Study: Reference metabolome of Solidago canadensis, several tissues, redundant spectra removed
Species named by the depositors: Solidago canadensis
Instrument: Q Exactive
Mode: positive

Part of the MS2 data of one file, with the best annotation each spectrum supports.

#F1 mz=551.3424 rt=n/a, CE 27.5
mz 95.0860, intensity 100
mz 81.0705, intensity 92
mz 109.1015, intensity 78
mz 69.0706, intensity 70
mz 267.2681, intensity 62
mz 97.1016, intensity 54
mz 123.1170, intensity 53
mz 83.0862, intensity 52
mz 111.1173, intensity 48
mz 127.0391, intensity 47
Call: Assigned ions: 267.2681 C18H35O+, 109.1015 C8H13+, 97.1016 C7H13+, 95.0860 C7H11+, 81.0705 C6H9+, 69.0706 C5H9+. C27H51O11+; most likely C27H50O11 as [M+H]+. No structure assigned.

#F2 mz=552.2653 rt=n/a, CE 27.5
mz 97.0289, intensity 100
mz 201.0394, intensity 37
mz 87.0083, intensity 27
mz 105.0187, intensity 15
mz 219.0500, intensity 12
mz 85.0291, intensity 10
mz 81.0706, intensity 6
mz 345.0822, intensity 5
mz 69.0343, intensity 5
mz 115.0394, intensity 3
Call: Peaks explained: 201.0394 C8H9O6+, 97.0289 C5H5O2+. C24H42NO13+; most likely C24H38O13 as [M+NH4]+. No structure assigned.

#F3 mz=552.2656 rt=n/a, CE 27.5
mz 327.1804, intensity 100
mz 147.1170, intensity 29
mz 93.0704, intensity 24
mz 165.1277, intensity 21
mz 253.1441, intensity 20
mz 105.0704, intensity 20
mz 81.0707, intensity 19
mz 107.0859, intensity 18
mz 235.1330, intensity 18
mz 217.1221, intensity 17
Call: Fragment formulas: 327.1804 C17H27O6+, 147.1170 C11H15+, 93.0704 C7H9+. Tentative composition C24H42NO13+.

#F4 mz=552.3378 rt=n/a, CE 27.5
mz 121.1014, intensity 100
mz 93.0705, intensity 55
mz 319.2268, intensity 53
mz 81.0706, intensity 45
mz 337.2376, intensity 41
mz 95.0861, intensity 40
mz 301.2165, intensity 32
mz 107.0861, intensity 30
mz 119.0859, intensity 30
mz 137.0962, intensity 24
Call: Main product ions: 301.2165 C20H29O2+, 121.1014 C9H13+, 107.0861 C8H11+, 95.0861 C7H11+, 93.0705 C7H9+, 81.0706 C6H9+. C26H50NO11+; most likely C26H46O11 as [M+NH4]+. No structure assigned.

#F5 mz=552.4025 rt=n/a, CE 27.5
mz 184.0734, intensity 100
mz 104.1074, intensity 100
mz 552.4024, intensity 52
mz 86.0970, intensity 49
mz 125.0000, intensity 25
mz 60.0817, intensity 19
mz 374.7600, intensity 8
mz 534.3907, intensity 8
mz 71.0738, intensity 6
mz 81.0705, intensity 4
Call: Fragment formulas: 184.0734 C5H15NO4P+, 104.1074 C5H14NO+. Level 3: LPC 20:0 | C28H58NO7P | [M+H]+. Branching and the place of the chain on the backbone are not determined.

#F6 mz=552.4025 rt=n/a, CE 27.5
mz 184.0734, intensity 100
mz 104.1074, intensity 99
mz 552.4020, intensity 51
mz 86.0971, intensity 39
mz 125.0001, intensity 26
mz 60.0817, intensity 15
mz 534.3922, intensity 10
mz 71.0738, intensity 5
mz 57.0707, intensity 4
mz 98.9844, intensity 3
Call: [M+H]+ of LPC 20:0, C28H58NO7P (rule-based lipid annotation).

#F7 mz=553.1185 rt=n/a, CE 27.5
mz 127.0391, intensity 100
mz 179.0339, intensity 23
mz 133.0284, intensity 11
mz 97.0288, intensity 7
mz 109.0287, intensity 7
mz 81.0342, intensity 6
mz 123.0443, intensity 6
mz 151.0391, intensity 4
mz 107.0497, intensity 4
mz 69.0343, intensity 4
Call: Fragments: 179.0339 C9H7O4+, 133.0284 C8H5O2+, 127.0391 C6H7O3+, 97.0288 C5H5O2+. Formula C24H24O15 ([M+H]+), rings plus double bonds: 13. No structure assigned.

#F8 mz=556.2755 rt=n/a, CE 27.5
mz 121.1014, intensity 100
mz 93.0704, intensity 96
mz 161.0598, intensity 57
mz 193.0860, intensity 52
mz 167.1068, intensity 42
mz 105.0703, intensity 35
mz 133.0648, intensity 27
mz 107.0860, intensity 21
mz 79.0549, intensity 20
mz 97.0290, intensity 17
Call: Assigned ions: 193.0860 C11H13O3+, 167.1068 C10H15O2+, 161.0598 C10H9O2+, 121.1014 C9H13+, 105.0703 C8H9+, 93.0704 C7H9+. C27H42NO11+; most likely C27H38O11 as [M+NH4]+. No structure assigned.

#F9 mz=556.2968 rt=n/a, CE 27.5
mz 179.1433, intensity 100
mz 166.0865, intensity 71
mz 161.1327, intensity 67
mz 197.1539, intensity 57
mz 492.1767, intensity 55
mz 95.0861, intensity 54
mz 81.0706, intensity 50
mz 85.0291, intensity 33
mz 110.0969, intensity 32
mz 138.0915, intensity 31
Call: Peaks explained: 179.1433 C12H19O+, 166.0865 C9H12NO2+. Composition C24H46NO13+; not identified further.

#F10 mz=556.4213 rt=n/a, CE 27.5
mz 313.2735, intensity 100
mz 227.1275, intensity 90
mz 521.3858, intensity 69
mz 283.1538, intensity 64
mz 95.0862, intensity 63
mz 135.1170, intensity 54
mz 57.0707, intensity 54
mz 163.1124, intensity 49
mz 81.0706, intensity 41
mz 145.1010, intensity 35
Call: Peaks explained: 521.3858 C31H53O6+, 313.2735 C19H37O3+, 227.1275 C12H19O4+. Composition C31H58NO7+; not identified further.

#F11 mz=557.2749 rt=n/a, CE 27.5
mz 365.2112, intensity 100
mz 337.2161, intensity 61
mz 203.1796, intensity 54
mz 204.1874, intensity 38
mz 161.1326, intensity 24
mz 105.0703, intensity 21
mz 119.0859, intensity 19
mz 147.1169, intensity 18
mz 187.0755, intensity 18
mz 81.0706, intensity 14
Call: Fragments: 365.2112 C24H29O3+, 337.2161 C23H29O2+, 203.1796 C15H23+. Composition C31H41O9+; not identified further.

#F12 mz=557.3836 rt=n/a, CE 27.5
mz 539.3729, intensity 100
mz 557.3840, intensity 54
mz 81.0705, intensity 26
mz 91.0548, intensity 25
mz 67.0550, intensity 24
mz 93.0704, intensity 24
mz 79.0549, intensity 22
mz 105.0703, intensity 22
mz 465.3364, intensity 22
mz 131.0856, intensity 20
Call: Main product ions: 539.3729 C34H51O5+, 91.0548 C7H7+, 81.0705 C6H9+, 67.0550 C5H7+. Composition C34H53O6+; not identified further.

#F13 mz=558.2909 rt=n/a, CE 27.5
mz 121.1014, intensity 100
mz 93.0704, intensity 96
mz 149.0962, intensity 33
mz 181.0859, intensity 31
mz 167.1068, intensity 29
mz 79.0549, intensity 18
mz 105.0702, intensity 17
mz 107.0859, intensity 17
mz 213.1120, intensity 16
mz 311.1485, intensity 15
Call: Main product ions: 121.1014 C9H13+, 93.0704 C7H9+. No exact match. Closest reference: Cuniloside, CC(C)(O)C1CC=C(C(=O)OCC2OC(OC(=O)C3=CCC(C(C)(C)O)CC3)C(O)C(O)C2O)CC1 ([M+NH4]+ 530.2960), shifted by +27.9949 (+CO). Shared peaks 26, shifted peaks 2. That gives C27H40O11 ([M+NH4]+). The link is tentative.

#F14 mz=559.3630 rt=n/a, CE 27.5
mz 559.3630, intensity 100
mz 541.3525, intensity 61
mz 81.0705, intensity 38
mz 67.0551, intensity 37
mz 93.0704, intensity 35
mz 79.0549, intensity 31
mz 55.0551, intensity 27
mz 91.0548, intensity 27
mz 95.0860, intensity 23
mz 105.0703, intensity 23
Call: Fragments: 541.3525 C33H49O6+, 81.0705 C6H9+, 67.0551 C5H7+. Composition C33H51O7+; not identified further.

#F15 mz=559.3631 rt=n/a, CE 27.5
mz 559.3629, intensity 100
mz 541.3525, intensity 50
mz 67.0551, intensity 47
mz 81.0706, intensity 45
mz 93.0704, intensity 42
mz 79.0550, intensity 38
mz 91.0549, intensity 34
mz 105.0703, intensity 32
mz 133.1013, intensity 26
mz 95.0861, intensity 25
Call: Fragments: 541.3525 C33H49O6+, 93.0704 C7H9+, 81.0706 C6H9+, 67.0551 C5H7+. Composition C33H51O7+; not identified further.

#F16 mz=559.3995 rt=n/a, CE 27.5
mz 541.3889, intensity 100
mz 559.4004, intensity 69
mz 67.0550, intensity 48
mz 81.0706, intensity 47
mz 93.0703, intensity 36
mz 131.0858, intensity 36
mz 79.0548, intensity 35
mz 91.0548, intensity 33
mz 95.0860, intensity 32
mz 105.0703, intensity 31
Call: Fragment formulas: 541.3889 C34H53O5+, 131.0858 C10H11+, 93.0703 C7H9+, 81.0706 C6H9+, 79.0548 C6H7+, 67.0550 C5H7+. Composition C34H55O6+; not identified further.

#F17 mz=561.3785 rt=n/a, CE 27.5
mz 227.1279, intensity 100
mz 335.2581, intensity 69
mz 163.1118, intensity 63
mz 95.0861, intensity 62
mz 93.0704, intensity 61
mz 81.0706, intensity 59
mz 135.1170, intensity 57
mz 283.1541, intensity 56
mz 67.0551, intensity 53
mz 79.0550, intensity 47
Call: Fragments: 335.2581 C21H35O3+, 227.1279 C12H19O4+, 163.1118 C11H15O+. Composition C33H53O7+; not identified further.

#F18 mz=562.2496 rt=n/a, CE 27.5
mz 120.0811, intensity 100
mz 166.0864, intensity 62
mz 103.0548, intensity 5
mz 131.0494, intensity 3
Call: Fragment formulas: 166.0864 C9H12NO2+, 103.0548 C8H7+. The ion is best explained as C25H40NO13+.

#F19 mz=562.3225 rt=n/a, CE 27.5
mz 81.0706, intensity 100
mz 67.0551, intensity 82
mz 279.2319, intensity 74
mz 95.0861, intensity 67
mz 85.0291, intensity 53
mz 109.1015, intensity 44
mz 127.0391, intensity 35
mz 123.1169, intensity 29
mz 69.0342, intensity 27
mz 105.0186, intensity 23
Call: Peaks explained: 279.2319 C18H31O2+, 95.0861 C7H11+, 81.0706 C6H9+, 67.0551 C5H7+. C27H48NO11+; most likely C27H44O11 as [M+NH4]+. No structure assigned.

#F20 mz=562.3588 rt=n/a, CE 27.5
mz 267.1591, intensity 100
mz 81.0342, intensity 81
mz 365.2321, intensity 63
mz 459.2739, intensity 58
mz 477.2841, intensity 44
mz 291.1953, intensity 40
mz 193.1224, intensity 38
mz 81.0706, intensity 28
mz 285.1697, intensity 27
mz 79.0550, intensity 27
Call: C28H52NO10+; most likely C28H48O10 as [M+NH4]+. No structure assigned.

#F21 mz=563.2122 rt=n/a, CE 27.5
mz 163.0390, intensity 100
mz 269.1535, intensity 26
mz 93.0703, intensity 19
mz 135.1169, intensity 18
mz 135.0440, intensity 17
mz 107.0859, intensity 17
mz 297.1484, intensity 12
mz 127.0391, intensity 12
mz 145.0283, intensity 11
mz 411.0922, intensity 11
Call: Main product ions: 269.1535 C18H21O2+, 163.0390 C9H7O3+, 135.1169 C10H15+, 93.0703 C7H9+. Composition C28H35O12+; not identified further.

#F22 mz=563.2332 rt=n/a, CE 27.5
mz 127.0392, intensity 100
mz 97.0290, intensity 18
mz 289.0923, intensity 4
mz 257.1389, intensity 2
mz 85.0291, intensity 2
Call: Fragments: 127.0392 C6H7O3+, 97.0290 C5H5O2+. Tentative composition C25H39O14+.

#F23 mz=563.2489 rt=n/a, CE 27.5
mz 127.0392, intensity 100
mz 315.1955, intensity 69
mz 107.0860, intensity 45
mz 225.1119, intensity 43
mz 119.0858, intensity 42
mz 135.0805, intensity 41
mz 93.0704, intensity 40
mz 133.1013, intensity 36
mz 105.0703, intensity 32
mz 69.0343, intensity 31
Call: Main product ions: 315.1955 C20H27O3+, 127.0392 C6H7O3+, 107.0860 C8H11+. Composition C29H39O11+; not identified further.

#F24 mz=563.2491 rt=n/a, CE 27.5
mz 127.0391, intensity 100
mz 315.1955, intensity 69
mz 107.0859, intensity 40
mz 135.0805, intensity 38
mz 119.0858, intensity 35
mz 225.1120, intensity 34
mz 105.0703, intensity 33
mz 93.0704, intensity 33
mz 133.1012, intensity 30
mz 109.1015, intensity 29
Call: Fragment formulas: 315.1955 C20H27O3+, 135.0805 C9H11O+, 127.0391 C6H7O3+, 107.0859 C8H11+. Composition C29H39O11+; not identified further.

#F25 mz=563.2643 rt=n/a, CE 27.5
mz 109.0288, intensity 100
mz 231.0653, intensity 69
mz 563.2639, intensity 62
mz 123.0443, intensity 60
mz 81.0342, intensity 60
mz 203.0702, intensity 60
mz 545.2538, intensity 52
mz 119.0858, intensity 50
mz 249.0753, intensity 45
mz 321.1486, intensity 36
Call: Assigned ions: 231.0653 C13H11O4+, 109.0288 C6H5O2+. Tentative composition C33H39O8+.

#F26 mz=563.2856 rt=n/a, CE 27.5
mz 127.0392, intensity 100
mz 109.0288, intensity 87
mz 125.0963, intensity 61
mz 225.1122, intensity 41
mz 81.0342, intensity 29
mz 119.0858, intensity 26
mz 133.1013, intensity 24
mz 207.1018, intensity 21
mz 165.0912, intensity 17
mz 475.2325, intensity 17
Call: Fragments: 225.1122 C12H17O4+, 127.0392 C6H7O3+, 125.0963 C8H13O+, 109.0288 C6H5O2+. Composition C30H43O10+; not identified further.

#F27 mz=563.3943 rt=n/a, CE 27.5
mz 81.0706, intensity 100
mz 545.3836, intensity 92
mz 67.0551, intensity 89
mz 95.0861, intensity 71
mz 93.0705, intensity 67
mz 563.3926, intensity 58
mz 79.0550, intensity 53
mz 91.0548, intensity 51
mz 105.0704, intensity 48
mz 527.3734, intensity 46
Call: Assigned ions: 545.3836 C33H53O6+, 81.0706 C6H9+. Composition C33H55O7+; not identified further.

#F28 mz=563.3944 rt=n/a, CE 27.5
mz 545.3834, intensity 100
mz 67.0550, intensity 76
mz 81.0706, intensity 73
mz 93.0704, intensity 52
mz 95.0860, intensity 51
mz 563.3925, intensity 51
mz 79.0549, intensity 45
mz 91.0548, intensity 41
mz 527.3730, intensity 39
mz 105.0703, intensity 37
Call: Peaks explained: 545.3834 C33H53O6+, 93.0704 C7H9+, 81.0706 C6H9+, 67.0550 C5H7+. Composition C33H55O7+; not identified further.

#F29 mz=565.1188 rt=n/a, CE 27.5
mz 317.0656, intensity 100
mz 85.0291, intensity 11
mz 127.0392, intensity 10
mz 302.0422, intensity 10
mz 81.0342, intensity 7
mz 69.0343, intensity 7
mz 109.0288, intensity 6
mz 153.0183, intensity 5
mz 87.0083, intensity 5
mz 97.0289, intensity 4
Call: Assigned ions: 317.0656 C16H13O7+, 127.0392 C6H7O3+, 109.0288 C6H5O2+, 85.0291 C4H5O2+, 81.0342 C5H5O+, 69.0343 C4H5O+. [M+H]+ of C25H24O15: Isorhamnetin 3-(6''-malonylglucoside), COc1cc(-c2oc3cc(O)cc(O)c3c(=O)c2OC2OC(COC(=O)CC(=O)O)C(O)C(O)C2O)ccc1O, or an isomer much like it. Class: Flavonoids.
Structure candidates for C25H24O15 [M+H]+, most likely first: Isorhamnetin 3-(6''-malonylglucoside), COc1cc(-c2oc3cc(O)cc(O)c3c(=O)c2OC2OC(COC(=O)CC(=O)O)C(O)C(O)C2O)ccc1O, p=0.49; none of these, p=0.51

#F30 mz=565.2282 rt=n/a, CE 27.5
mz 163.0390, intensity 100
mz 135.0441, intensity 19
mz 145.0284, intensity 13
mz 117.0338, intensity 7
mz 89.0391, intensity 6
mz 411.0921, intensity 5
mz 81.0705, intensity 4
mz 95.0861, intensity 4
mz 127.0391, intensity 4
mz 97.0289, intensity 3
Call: Assigned ions: 163.0390 C9H7O3+, 145.0284 C9H5O2+, 135.0441 C8H7O2+. Composition C28H37O12+; not identified further.

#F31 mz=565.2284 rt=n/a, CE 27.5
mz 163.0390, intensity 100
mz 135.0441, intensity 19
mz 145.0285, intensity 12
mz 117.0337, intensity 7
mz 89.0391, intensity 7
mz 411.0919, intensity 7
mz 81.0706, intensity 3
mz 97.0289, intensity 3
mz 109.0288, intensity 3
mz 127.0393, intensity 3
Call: Peaks explained: 163.0390 C9H7O3+, 135.0441 C8H7O2+. Composition C28H37O12+; not identified further.

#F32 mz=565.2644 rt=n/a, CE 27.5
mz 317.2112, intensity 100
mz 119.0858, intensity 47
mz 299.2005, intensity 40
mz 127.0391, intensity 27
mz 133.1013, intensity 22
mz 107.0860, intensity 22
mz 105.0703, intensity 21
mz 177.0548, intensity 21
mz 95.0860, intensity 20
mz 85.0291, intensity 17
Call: Fragments: 317.2112 C20H29O3+, 299.2005 C20H27O2+, 119.0858 C9H11+. C29H41O11+; most likely C29H40O11 as [M+H]+. No structure assigned.

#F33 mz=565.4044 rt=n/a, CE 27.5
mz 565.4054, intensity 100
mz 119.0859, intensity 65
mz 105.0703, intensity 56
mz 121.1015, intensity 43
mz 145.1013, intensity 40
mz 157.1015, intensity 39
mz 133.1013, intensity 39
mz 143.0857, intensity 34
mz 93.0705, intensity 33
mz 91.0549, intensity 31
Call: Main product ions: 157.1015 C12H13+, 145.1013 C11H13+, 133.1013 C10H13+, 121.1015 C9H13+, 119.0859 C9H11+, 105.0703 C8H9+. Composition C40H53O2+; not identified further.
Structure candidates for C40H52O2 [M+H]+, most likely first: Alloxanthin, CC(C#CC1=C(C)CC(O)CC1(C)C)=CC=CC(C)=CC=CC=C(C)C=CC=C(C)C#CC1=C(C)CC(O)CC1(C)C, p=0.07; CC(C#CC1=C(C)C=CCC1(C)C)=CC=CC(C)=CC=CC=C(C)C=CC=C(C)C=CC12OC(CC1(C)C)CC2(C)O (in silico), p=0.03; none of these, p=0.90

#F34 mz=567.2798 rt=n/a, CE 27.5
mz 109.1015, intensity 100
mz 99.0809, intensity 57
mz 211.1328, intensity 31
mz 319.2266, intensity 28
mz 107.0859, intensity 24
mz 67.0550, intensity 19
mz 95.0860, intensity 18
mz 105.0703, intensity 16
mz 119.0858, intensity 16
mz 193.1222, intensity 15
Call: Assigned ions: 319.2266 C20H31O3+, 211.1328 C12H19O3+, 109.1015 C8H13+, 107.0859 C8H11+, 99.0809 C6H11O+, 67.0550 C5H7+. Formula C29H42O11 ([M+H]+), rings plus double bonds: 9. No structure assigned.

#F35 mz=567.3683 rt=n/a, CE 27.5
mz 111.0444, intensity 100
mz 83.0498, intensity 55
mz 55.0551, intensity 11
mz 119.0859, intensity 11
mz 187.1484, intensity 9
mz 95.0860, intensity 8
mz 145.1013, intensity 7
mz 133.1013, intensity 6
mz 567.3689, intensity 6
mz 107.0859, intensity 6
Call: Peaks explained: 119.0859 C9H11+, 111.0444 C6H7O2+, 83.0498 C5H7O+, 55.0551 C4H7+. Composition C35H51O6+; not identified further.

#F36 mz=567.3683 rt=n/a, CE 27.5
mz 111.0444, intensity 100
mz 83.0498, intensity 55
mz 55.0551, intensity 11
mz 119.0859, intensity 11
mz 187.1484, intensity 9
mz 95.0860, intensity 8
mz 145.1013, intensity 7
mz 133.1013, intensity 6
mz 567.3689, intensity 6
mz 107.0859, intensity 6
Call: Fragments: 111.0444 C6H7O2+, 83.0498 C5H7O+, 55.0551 C4H7+. Composition C35H51O6+; not identified further.

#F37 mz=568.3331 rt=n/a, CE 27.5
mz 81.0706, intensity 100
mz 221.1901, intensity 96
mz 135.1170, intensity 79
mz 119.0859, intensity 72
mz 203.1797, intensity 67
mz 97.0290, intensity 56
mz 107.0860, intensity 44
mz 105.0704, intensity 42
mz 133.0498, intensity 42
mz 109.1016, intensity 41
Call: Assigned ions: 221.1901 C15H25O+, 135.1170 C10H15+, 119.0859 C9H11+, 81.0706 C6H9+. C26H50NO12+; most likely C26H46O12 as [M+NH4]+. No structure assigned.

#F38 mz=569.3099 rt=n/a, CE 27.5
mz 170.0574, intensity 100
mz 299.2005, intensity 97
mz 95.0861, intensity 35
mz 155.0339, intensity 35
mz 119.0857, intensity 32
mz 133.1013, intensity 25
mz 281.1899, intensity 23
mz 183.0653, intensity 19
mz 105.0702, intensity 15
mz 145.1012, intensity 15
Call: Peaks explained: 299.2005 C20H27O2+, 155.0339 C7H7O4+, 119.0857 C9H11+, 95.0861 C7H11+. Composition C33H45O8+; not identified further.
